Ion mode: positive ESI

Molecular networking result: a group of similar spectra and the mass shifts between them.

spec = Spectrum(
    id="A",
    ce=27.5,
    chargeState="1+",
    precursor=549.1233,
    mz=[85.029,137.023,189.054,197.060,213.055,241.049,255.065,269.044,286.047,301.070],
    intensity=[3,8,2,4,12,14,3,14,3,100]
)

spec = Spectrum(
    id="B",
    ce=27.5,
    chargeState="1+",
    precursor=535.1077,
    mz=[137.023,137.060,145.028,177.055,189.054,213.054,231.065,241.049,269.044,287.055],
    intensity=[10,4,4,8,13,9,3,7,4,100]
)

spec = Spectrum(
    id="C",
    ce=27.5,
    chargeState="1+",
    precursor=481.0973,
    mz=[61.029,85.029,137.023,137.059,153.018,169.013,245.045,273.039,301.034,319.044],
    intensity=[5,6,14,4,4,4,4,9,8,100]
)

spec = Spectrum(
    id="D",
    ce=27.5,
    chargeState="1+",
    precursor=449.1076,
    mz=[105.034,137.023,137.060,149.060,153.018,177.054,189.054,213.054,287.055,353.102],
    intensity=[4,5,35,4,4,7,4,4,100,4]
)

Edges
B = D +C3H2O3 (86.000)
C = D +O2 (31.990)
A = B +CH2 (14.016)

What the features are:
D: Tentative: Kaempferol-3-O-glucoside (C21H20O11, [M+H]+), O=c1c(OC2OC(CO)C(O)C(O)C2O)c(-c2ccc(O)cc2)oc2cc(O)cc(O)c12, or a close isomer. Compound class: Flavonoids.
B: Level 3: related to the [M+H]+ ion of Malonyldaidzin, O=C(O)CC(=O)OCC1OC(Oc2ccc3c(=O)c(-c4ccc(O)cc4)coc3c2)C(O)C(O)C1O, with +O2 (+31.9898 Da). Formula C24H22O14, [M+H]+. Suggests two more oxygens. The formula is firmer than the structure.
C: Tentative: Myricetin-3-O-galactoside (C21H20O13, [M+H]+), O=c1c(OC2OC(CO)C(O)C(O)C2O)c(-c2cc(O)c(O)c(O)c2)oc2cc(O)cc(O)c12, or a close isomer. The isomer Gossypin (O=c1c(O)c(-c2ccc(O)c(O)c2)oc2c(OC3OC(CO)C(O)C(O)C3O)c(O)cc(O)c12) fits about as well. (Phenylpropanoids and polyketides > Flavonoids)
A: C25H25O14+; most likely C25H24O14 as [M+H]+. No structure assigned. Class: Isoflavonoids.
